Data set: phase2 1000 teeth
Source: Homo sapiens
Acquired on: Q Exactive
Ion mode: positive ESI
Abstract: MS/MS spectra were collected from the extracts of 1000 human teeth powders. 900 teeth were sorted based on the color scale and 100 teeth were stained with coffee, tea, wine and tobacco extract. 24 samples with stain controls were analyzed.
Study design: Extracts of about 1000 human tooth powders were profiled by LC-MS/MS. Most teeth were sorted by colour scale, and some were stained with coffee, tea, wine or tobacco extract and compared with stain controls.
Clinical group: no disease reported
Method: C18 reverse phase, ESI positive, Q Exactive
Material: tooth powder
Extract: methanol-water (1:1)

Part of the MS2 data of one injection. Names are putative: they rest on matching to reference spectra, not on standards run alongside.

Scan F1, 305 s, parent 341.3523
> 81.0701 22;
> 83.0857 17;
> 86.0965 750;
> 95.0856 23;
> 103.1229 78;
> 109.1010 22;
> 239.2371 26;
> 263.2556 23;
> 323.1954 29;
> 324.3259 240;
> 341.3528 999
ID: Ion C21H45N2O+, likely [M+H]+ of C21H44N2O; structure open. Class: Fatty Acyls.
Ranked candidates for C21H44N2O [M+H]+: 11% N-(5-aminopentyl)hexadecanamide, CCCCCCCCCCCCCCCC(=O)NCCCCCN (in silico); 89% none of these
Annotated peaks: m/z 341.3528 precursor; m/z 324.3259 C21H42NO+ (loss of NH3); m/z 103.1229 C5H15N2+; m/z 86.0965 C5H12N+

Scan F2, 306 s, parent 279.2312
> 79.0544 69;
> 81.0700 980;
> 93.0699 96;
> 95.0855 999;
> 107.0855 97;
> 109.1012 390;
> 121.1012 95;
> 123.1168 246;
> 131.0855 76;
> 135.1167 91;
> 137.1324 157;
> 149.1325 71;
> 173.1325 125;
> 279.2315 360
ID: C18H30O2, seen as [M+H]+: FA 18:3. The chain is known only by its carbons and double bonds. (fatty acid).
Annotated peaks: m/z 279.2315 precursor; m/z 149.1325 C11H17+ (loss of C7H14O2); m/z 137.1324 C10H17+ (loss of C8H14O2); m/z 135.1167 C10H15+ (loss of C8H16O2); m/z 131.0855 C10H11+ (loss of C8H20O2); m/z 123.1168 C9H15+ (loss of C9H16O2); m/z 121.1012 C9H13+ (loss of C9H18O2); m/z 109.1012 C8H13+ (loss of C10H18O2); m/z 107.0855 C8H11+ (loss of C10H20O2); m/z 95.0855 C7H11+ (loss of C11H20O2); m/z 93.0699 C7H9+ (loss of C11H22O2); m/z 81.0700 C6H9+ (loss of C12H22O2); m/z 79.0544 C6H7+

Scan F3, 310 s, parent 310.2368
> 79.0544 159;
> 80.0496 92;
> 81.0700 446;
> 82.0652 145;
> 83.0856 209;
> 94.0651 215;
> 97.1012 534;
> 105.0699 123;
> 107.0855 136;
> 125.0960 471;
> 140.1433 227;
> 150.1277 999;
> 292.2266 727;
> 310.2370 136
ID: The ion is C18H32NO3+.
Annotated peaks: m/z 310.2370 precursor; m/z 292.2266 C18H30NO2+ (loss of H2O); m/z 150.1277 C10H16N+ (loss of C8H16O3); m/z 140.1433 C9H18N+ (loss of C9H14O3); m/z 125.0960 C8H13O+ (loss of C10H19NO2); m/z 107.0855 C8H11+; m/z 105.0699 C8H9+; m/z 97.1012 C7H13+; m/z 94.0651 C6H8N+; m/z 83.0856 C6H11+; m/z 82.0652 C5H8N+; m/z 81.0700 C6H9+; m/z 80.0496 C5H6N+; m/z 79.0544 C6H7+

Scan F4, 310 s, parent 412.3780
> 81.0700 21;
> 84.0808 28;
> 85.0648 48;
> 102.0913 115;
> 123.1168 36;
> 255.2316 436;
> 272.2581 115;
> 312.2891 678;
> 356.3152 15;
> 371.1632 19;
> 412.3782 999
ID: Ion C25H50NO3+, likely [M+H]+ of C25H49NO3; structure open. Class: Fatty Acyls.
Ranked candidates for C25H49NO3 [M+H]+: 18% CCCCCCCCCCCCCC(=O)OCCN1C(C)(C)CC(O)CC1(C)C (in silico); 82% none of these
Annotated peaks: m/z 412.3782 precursor; m/z 312.2891 C19H38NO2+ (loss of C6H12O); m/z 272.2581 C16H34NO2+ (loss of C9H16O); m/z 255.2316 C16H31O2+ (loss of C9H19NO); m/z 123.1168 C9H15+; m/z 102.0913 C5H12NO+; m/z 85.0648 C5H9O+; m/z 84.0808 C5H10N+

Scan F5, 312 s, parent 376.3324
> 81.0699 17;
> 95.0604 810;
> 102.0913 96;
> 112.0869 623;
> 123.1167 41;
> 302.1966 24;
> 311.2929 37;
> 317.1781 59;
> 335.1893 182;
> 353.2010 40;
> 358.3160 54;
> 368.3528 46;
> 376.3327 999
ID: Ion C23H42N3O+, likely [M+H]+ of C23H41N3O; structure open. Class: Fatty Acyls.
Annotated peaks: m/z 376.3327 precursor; m/z 123.1167 C9H15+; m/z 112.0869 C5H10N3+; m/z 102.0913 C5H12NO+; m/z 95.0604 C5H7N2+

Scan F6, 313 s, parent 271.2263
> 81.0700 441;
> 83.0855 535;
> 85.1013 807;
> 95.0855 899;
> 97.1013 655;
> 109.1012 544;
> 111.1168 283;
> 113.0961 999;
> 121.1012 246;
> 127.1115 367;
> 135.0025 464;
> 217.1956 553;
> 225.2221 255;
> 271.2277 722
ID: Ion C16H31O3+, likely [M+H]+ of C16H30O3; structure open.
Annotated peaks: m/z 271.2277 precursor; m/z 225.2221 C15H29O+ (loss of CH2O2); m/z 217.1956 C16H25+ (loss of 3 H2O); m/z 127.1115 C8H15O+ (loss of C8H16O2); m/z 121.1012 C9H13+ (loss of C7H18O3); m/z 113.0961 C7H13O+ (loss of C9H18O2); m/z 111.1168 C8H15+ (loss of C8H16O3); m/z 109.1012 C8H13+ (loss of C8H18O3); m/z 97.1013 C7H13+ (loss of C9H18O3); m/z 95.0855 C7H11+ (loss of C9H20O3); m/z 85.1013 C6H13+ (loss of C10H18O3); m/z 83.0855 C6H11+ (loss of C10H20O3); m/z 81.0700 C6H9+ (loss of C10H22O3)

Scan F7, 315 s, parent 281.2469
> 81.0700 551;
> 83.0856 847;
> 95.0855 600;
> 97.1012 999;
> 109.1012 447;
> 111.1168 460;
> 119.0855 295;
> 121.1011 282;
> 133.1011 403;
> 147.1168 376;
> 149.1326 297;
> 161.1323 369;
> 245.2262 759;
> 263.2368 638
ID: Ion C18H33O2+, likely [M+H]+ of C18H32O2; structure open. Class: Fatty Acyls.
Annotated peaks: m/z 263.2368 C18H31O+ (loss of H2O); m/z 245.2262 C18H29+ (loss of 2 H2O); m/z 149.1326 C11H17+ (loss of C7H16O2); m/z 147.1168 C11H15+ (loss of C7H18O2); m/z 133.1011 C10H13+ (loss of C8H20O2); m/z 121.1011 C9H13+ (loss of C9H20O2); m/z 119.0855 C9H11+ (loss of C9H22O2); m/z 111.1168 C8H15+ (loss of C10H18O2); m/z 109.1012 C8H13+ (loss of C10H20O2); m/z 97.1012 C7H13+ (loss of C11H20O2); m/z 95.0855 C7H11+ (loss of C11H22O2); m/z 83.0856 C6H11+ (loss of C12H22O2); m/z 81.0700 C6H9+

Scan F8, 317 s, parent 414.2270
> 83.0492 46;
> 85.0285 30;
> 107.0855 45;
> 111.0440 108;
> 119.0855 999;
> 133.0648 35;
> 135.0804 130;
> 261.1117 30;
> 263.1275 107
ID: The ion is C24H32NO5+.
Annotated peaks: m/z 263.1275 C15H19O4+ (loss of C9H13NO); m/z 135.0804 C9H11O+; m/z 119.0855 C9H11+; m/z 111.0440 C6H7O2+; m/z 107.0855 C8H11+; m/z 83.0492 C5H7O+

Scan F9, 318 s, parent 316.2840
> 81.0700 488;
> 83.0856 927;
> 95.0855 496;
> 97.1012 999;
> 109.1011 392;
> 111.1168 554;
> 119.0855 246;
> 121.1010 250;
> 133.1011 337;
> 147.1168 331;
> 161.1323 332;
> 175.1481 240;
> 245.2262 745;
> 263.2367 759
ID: The ion is C18H38NO3+.
Ranked candidates for C18H34O3 [M+NH4]+: 50% FA 18:1+1O, CCCCCCCCC1OC1CCCCCCCC(=O)O; 50% none of these
Annotated peaks: m/z 263.2367 C18H31O+ (loss of 2 H2O + NH3); m/z 245.2262 C18H29+ (loss of H9NO3); m/z 161.1323 C12H17+ (loss of C6H21NO3); m/z 147.1168 C11H15+ (loss of C7H23NO3); m/z 133.1011 C10H13+ (loss of C8H25NO3); m/z 121.1010 C9H13+ (loss of C9H25NO3); m/z 119.0855 C9H11+ (loss of C9H27NO3); m/z 111.1168 C8H15+; m/z 109.1011 C8H13+; m/z 97.1012 C7H13+; m/z 95.0855 C7H11+; m/z 83.0856 C6H11+; m/z 81.0700 C6H9+

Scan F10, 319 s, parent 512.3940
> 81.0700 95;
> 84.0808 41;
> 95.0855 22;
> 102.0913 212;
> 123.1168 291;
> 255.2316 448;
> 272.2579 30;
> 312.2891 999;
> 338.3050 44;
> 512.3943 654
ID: Best ion formula, uncertain: C29H54NO6+.
Annotated peaks: m/z 512.3943 precursor; m/z 338.3050 C21H40NO2+ (loss of C8H14O4); m/z 312.2891 C19H38NO2+; m/z 255.2316 C16H31O2+; m/z 123.1168 C9H15+; m/z 102.0913 C5H12NO+; m/z 84.0808 C5H10N+; m/z 81.0700 C6H9+

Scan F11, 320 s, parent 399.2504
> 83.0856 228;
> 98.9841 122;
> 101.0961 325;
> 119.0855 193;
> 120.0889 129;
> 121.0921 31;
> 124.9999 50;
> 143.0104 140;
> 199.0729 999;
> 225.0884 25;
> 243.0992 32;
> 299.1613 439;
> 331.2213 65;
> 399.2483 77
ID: C18H39O7P, [M+H]+: Tri(butoxyethyl)phosphate or an isomer (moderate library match). CCCCOCCOP(=O)(OCCOCCCC)OCCOCCCC. (Organic phosphoric acids and derivatives).
Annotated peaks: m/z 399.2483 precursor; m/z 299.1613 C12H28O6P+ (loss of C6H12O); m/z 243.0992 C8H20O6P+ (loss of C10H20O); m/z 225.0884 C8H18O5P+ (loss of C10H22O2); m/z 199.0729 C6H16O5P+; m/z 143.0104 C2H8O5P+; m/z 124.9999 C2H6O4P+; m/z 101.0961 C6H13O+; m/z 98.9841 H4O4P+; m/z 83.0856 C6H11+

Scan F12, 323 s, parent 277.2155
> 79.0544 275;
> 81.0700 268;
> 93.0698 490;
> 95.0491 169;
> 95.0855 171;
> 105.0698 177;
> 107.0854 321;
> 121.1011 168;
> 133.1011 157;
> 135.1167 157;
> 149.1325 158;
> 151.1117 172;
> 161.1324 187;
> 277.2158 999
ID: The ion is C18H29O2+.
Annotated peaks: m/z 277.2158 precursor; m/z 161.1324 C12H17+ (loss of C6H12O2); m/z 151.1117 C10H15O+ (loss of C8H14O); m/z 149.1325 C11H17+ (loss of C7H12O2); m/z 135.1167 C10H15+ (loss of C8H14O2); m/z 133.1011 C10H13+ (loss of C8H16O2); m/z 121.1011 C9H13+ (loss of C9H16O2); m/z 107.0854 C8H11+ (loss of C10H18O2); m/z 105.0698 C8H9+ (loss of C10H20O2); m/z 95.0855 C7H11+ (loss of C11H18O2); m/z 95.0491 C6H7O+ (loss of C12H22O); m/z 93.0698 C7H9+ (loss of C11H20O2); m/z 81.0700 C6H9+ (loss of C12H20O2); m/z 79.0544 C6H7+ (loss of C12H22O2)

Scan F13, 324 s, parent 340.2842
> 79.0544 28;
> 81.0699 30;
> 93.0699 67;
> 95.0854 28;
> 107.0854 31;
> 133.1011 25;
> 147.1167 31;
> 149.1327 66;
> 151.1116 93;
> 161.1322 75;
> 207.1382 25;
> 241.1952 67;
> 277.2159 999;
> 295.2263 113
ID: Ion C20H38NO3+, likely [M+NH4]+ of C20H34O3; structure open.
Annotated peaks: m/z 295.2263 C18H31O3+ (loss of C2H7N); m/z 277.2159 C18H29O2+ (loss of C2H9NO); m/z 241.1952 C18H25+ (loss of C2H13NO3); m/z 161.1322 C12H17+ (loss of C8H21NO3); m/z 151.1116 C10H15O+ (loss of C10H23NO2); m/z 149.1327 C11H17+ (loss of C9H21NO3); m/z 93.0699 C7H9+

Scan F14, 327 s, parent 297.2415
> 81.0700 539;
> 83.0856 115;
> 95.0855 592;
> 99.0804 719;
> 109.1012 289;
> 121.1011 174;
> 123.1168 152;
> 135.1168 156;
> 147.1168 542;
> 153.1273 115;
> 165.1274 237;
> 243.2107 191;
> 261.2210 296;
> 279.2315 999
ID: The ion is C18H33O3+.
Annotated peaks: m/z 279.2315 C18H31O2+ (loss of H2O); m/z 261.2210 C18H29O+ (loss of 2 H2O); m/z 243.2107 C18H27+ (loss of 3 H2O); m/z 165.1274 C11H17O+ (loss of C7H16O2); m/z 153.1273 C10H17O+ (loss of C8H16O2); m/z 147.1168 C11H15+ (loss of C7H18O3); m/z 135.1168 C10H15+ (loss of C8H18O3); m/z 123.1168 C9H15+ (loss of C9H18O3); m/z 121.1011 C9H13+ (loss of C9H20O3); m/z 109.1012 C8H13+ (loss of C10H20O3); m/z 99.0804 C6H11O+ (loss of C12H22O2); m/z 95.0855 C7H11+; m/z 83.0856 C6H11+; m/z 81.0700 C6H9+

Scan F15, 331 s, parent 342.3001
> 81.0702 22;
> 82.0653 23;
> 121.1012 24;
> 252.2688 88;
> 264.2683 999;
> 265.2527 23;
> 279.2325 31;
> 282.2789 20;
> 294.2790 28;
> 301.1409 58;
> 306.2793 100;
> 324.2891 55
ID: [M+H]+ of Cer 18:1;O2/2:0, C20H39NO3; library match, given at the level the spectrum supports. Class: ceramide.
Annotated peaks: m/z 324.2891 C20H38NO2+ (loss of H2O); m/z 306.2793 C20H36NO+ (loss of 2 H2O); m/z 294.2790 C19H36NO+ (loss of CH4O2); m/z 264.2683 C18H34N+ (loss of C2H6O3); m/z 252.2688 C17H34N+ (loss of C3H6O3); m/z 121.1012 C9H13+

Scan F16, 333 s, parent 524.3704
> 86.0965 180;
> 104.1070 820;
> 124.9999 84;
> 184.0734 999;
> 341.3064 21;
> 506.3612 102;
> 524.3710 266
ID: Level 3: LPC 18:0 | C26H54NO7P | [M+H]+.
Annotated peaks: m/z 524.3710 precursor; m/z 506.3612 C26H53NO6P+ (loss of H2O); m/z 184.0734 C5H15NO4P+; m/z 124.9999 C2H6O4P+; m/z 104.1070 C5H14NO+; m/z 86.0965 C5H12N+

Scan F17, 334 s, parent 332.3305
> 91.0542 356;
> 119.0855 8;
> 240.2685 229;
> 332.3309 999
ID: [M]+ of C23H42N: Benzyl-dimethyl-tetradecylammonium, CCCCCCCCCCCCCC[N+](C)(C)Cc1ccccc1, or an isomer much like it. Class: Benzene and substituted derivatives.
Ranked candidates for C23H42N [M]+: 99% Benzyl-dimethyl-tetradecylammonium, CCCCCCCCCCCCCC[N+](C)(C)Cc1ccccc1; 1% none of these
Annotated peaks: m/z 332.3309 precursor; m/z 240.2685 C16H34N+ (loss of C7H8); m/z 91.0542 C7H7+

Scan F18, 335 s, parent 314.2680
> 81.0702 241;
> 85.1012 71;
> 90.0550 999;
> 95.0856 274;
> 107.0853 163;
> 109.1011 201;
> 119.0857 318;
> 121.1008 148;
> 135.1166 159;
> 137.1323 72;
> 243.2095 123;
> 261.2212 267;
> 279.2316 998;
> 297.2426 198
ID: The ion is C18H36NO3+.
Annotated peaks: m/z 297.2426 C18H33O3+ (loss of NH3); m/z 279.2316 C18H31O2+ (loss of H2O + NH3); m/z 261.2212 C18H29O+ (loss of 2 H2O + NH3); m/z 137.1323 C10H17+ (loss of C8H19NO3); m/z 135.1166 C10H15+ (loss of C8H21NO3); m/z 121.1008 C9H13+ (loss of C9H23NO3); m/z 119.0857 C9H11+ (loss of C9H25NO3); m/z 109.1011 C8H13+; m/z 107.0853 C8H11+; m/z 95.0856 C7H11+; m/z 85.1012 C6H13+; m/z 81.0702 C6H9+

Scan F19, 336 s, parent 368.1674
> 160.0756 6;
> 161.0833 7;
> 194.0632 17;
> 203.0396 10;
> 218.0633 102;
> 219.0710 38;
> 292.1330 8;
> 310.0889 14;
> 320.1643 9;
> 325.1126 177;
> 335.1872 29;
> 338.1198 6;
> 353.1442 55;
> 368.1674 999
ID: Ion C22H26NO2S+, likely [M+H]+ of C22H25NO2S; structure open.
Annotated peaks: m/z 368.1674 precursor; m/z 353.1442 C21H23NO2S+•; m/z 335.1872 C22H25NO2+•; m/z 325.1126 C19H19NO2S+•; m/z 320.1643 C21H22NO2+ (loss of CH4S); m/z 310.0889 C18H16NO2S+ (loss of C4H10); m/z 292.1330 C19H18NO2+ (loss of C3H8S); m/z 219.0710 C12H13NOS+•; m/z 218.0633 C12H12NOS+ (loss of C10H14O); m/z 194.0632 C10H12NOS+ (loss of C12H14O)

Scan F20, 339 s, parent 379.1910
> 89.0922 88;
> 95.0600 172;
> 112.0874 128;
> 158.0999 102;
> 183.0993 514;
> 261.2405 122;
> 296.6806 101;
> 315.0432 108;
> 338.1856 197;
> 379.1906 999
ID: No confident match or formula.

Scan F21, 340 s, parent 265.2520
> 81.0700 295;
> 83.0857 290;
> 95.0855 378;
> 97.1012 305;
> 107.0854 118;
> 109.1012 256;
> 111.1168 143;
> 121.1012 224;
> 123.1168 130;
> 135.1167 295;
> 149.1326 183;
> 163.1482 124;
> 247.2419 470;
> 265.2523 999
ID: The ion is C18H33O+. Class: Fatty Acyls.
Annotated peaks: m/z 265.2523 precursor; m/z 247.2419 C18H31+ (loss of H2O); m/z 163.1482 C12H19+ (loss of C6H14O); m/z 149.1326 C11H17+ (loss of C7H16O); m/z 135.1167 C10H15+ (loss of C8H18O); m/z 123.1168 C9H15+ (loss of C9H18O); m/z 121.1012 C9H13+ (loss of C9H20O); m/z 111.1168 C8H15+ (loss of C10H18O); m/z 109.1012 C8H13+ (loss of C10H20O); m/z 107.0854 C8H11+ (loss of C10H22O); m/z 97.1012 C7H13+ (loss of C11H20O); m/z 95.0855 C7H11+ (loss of C11H22O); m/z 83.0857 C6H11+ (loss of C12H22O); m/z 81.0700 C6H9+ (loss of C12H24O)

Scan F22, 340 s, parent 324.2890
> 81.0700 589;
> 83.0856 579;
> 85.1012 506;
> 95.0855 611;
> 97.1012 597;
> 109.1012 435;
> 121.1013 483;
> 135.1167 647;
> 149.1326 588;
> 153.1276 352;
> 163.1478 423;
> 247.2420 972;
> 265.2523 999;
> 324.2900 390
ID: The ion is C20H38NO2+.
Annotated peaks: m/z 324.2900 precursor; m/z 265.2523 C18H33O+ (loss of C2H5NO); m/z 247.2420 C18H31+ (loss of C2H7NO2); m/z 163.1478 C12H19+ (loss of C8H19NO2); m/z 153.1276 C10H17O+ (loss of C10H21NO); m/z 149.1326 C11H17+ (loss of C9H21NO2); m/z 135.1167 C10H15+ (loss of C10H23NO2); m/z 121.1013 C9H13+; m/z 109.1012 C8H13+; m/z 97.1012 C7H13+; m/z 95.0855 C7H11+; m/z 85.1012 C6H13+; m/z 83.0856 C6H11+; m/z 81.0700 C6H9+

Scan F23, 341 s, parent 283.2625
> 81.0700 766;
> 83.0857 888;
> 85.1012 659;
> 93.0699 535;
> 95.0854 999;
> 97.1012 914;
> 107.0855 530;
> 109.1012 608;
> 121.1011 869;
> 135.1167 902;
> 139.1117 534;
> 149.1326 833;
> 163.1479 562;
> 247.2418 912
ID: The ion is C18H35O2+.
Annotated peaks: m/z 247.2418 C18H31+ (loss of 2 H2O); m/z 149.1326 C11H17+ (loss of C7H18O2); m/z 139.1117 C9H15O+ (loss of C9H20O); m/z 135.1167 C10H15+ (loss of C8H20O2); m/z 121.1011 C9H13+ (loss of C9H22O2); m/z 109.1012 C8H13+ (loss of C10H22O2); m/z 107.0855 C8H11+ (loss of C10H24O2); m/z 97.1012 C7H13+ (loss of C11H22O2); m/z 95.0854 C7H11+ (loss of C11H24O2); m/z 93.0699 C7H9+ (loss of C11H26O2); m/z 85.1012 C6H13+ (loss of C12H22O2); m/z 83.0857 C6H11+; m/z 81.0700 C6H9+

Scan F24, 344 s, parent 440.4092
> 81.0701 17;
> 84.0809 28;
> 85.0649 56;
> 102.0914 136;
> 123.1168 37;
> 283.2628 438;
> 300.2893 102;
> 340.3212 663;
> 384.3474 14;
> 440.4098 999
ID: Ion C27H54NO3+, likely [M+H]+ of C27H53NO3; structure open. Class: Fatty Acyls.
Ranked candidates for C27H53NO3 [M+H]+: 20% CCCCCCCCCCCCCCCC(=O)OCCN1C(C)(C)CC(O)CC1(C)C (in silico); 80% none of these
Annotated peaks: m/z 440.4098 precursor; m/z 340.3212 C21H42NO2+ (loss of C6H12O); m/z 300.2893 C18H38NO2+ (loss of C9H16O); m/z 283.2628 C18H35O2+ (loss of C9H19NO); m/z 123.1168 C9H15+; m/z 102.0914 C5H12NO+; m/z 85.0649 C5H9O+; m/z 84.0809 C5H10N+

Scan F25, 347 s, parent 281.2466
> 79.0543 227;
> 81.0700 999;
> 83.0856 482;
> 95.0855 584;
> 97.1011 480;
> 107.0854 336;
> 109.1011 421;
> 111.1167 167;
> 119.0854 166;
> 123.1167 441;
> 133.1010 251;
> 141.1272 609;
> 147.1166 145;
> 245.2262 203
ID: The ion is C18H33O2+.
Annotated peaks: m/z 245.2262 C18H29+ (loss of 2 H2O); m/z 147.1166 C11H15+ (loss of C7H18O2); m/z 141.1272 C9H17O+ (loss of C9H16O); m/z 133.1010 C10H13+ (loss of C8H20O2); m/z 123.1167 C9H15+ (loss of C9H18O2); m/z 119.0854 C9H11+ (loss of C9H22O2); m/z 111.1167 C8H15+ (loss of C10H18O2); m/z 109.1011 C8H13+ (loss of C10H20O2); m/z 107.0854 C8H11+ (loss of C10H22O2); m/z 97.1011 C7H13+ (loss of C11H20O2); m/z 95.0855 C7H11+ (loss of C11H22O2); m/z 83.0856 C6H11+ (loss of C12H22O2); m/z 81.0700 C6H9+; m/z 79.0543 C6H7+

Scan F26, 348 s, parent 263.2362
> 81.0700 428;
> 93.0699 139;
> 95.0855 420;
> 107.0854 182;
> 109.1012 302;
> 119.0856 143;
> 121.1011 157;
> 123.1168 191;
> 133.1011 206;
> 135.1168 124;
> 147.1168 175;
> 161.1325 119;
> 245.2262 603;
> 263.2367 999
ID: The ion is C18H31O+. Class: Fatty Acyls.
Annotated peaks: m/z 263.2367 precursor; m/z 245.2262 C18H29+ (loss of H2O); m/z 161.1325 C12H17+ (loss of C6H14O); m/z 147.1168 C11H15+ (loss of C7H16O); m/z 135.1168 C10H15+ (loss of C8H16O); m/z 133.1011 C10H13+ (loss of C8H18O); m/z 123.1168 C9H15+ (loss of C9H16O); m/z 121.1011 C9H13+ (loss of C9H18O); m/z 119.0856 C9H11+ (loss of C9H20O); m/z 109.1012 C8H13+ (loss of C10H18O); m/z 107.0854 C8H11+ (loss of C10H20O); m/z 95.0855 C7H11+ (loss of C11H20O); m/z 93.0699 C7H9+ (loss of C11H22O); m/z 81.0700 C6H9+ (loss of C12H22O)

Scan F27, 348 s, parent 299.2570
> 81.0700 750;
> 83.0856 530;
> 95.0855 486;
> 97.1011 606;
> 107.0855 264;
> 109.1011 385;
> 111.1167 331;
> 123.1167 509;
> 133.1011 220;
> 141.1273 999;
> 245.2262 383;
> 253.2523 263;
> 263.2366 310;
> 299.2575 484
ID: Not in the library, but it fragments like FA 18:2 offset by +18.0106 = +H2O. Ion formula C18H35O3+. Suggests water added: a hydrated form, or a less dehydrated ion of the same compound. Treat the relationship as a lead only.
Annotated peaks: m/z 299.2575 precursor; m/z 263.2366 C18H31O+ (loss of 2 H2O); m/z 245.2262 C18H29+ (loss of 3 H2O); m/z 141.1273 C9H17O+ (loss of C9H18O2); m/z 133.1011 C10H13+ (loss of C8H22O3); m/z 123.1167 C9H15+ (loss of C9H20O3); m/z 111.1167 C8H15+ (loss of C10H20O3); m/z 109.1011 C8H13+ (loss of C10H22O3); m/z 107.0855 C8H11+ (loss of C10H24O3); m/z 97.1011 C7H13+; m/z 95.0855 C7H11+; m/z 83.0856 C6H11+; m/z 81.0700 C6H9+

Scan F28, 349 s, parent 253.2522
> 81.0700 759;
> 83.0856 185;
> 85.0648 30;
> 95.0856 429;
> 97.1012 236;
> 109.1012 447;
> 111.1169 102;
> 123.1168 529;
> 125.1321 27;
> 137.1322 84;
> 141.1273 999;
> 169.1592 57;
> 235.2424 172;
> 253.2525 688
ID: The ion is C17H33O+.
Annotated peaks: m/z 253.2525 precursor; m/z 235.2424 C17H31+ (loss of H2O); m/z 169.1592 C11H21O+ (loss of C6H12); m/z 141.1273 C9H17O+ (loss of C8H16); m/z 137.1322 C10H17+ (loss of C7H16O); m/z 123.1168 C9H15+ (loss of C8H18O); m/z 111.1169 C8H15+ (loss of C9H18O); m/z 109.1012 C8H13+ (loss of C9H20O); m/z 97.1012 C7H13+ (loss of C10H20O); m/z 95.0856 C7H11+ (loss of C10H22O); m/z 83.0856 C6H11+ (loss of C11H22O); m/z 81.0700 C6H9+ (loss of C11H24O)

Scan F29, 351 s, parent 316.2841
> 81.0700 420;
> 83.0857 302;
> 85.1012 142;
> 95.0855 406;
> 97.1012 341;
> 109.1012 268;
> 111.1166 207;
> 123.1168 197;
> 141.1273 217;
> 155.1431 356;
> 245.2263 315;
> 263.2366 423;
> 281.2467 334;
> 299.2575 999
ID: The ion is C18H38NO3+. Class: Fatty Acyls.
Annotated peaks: m/z 299.2575 C18H35O3+ (loss of NH3); m/z 281.2467 C18H33O2+ (loss of H2O + NH3); m/z 263.2366 C18H31O+ (loss of 2 H2O + NH3); m/z 245.2263 C18H29+ (loss of H9NO3); m/z 155.1431 C10H19O+ (loss of C8H19NO2); m/z 141.1273 C9H17O+ (loss of C9H21NO2); m/z 123.1168 C9H15+ (loss of C9H23NO3); m/z 111.1166 C8H15+; m/z 109.1012 C8H13+; m/z 97.1012 C7H13+; m/z 95.0855 C7H11+; m/z 85.1012 C6H13+; m/z 83.0857 C6H11+; m/z 81.0700 C6H9+

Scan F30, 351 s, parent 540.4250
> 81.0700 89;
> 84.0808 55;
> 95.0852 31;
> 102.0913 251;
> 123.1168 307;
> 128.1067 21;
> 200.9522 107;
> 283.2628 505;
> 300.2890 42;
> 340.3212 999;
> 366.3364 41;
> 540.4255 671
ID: The ion is C31H58NO6+. Class: Fatty Acyls.
Annotated peaks: m/z 540.4255 precursor; m/z 366.3364 C23H44NO2+ (loss of C8H14O4); m/z 340.3212 C21H42NO2+; m/z 300.2890 C18H38NO2+; m/z 283.2628 C18H35O2+; m/z 123.1168 C9H15+; m/z 102.0913 C5H12NO+; m/z 84.0808 C5H10N+; m/z 81.0700 C6H9+
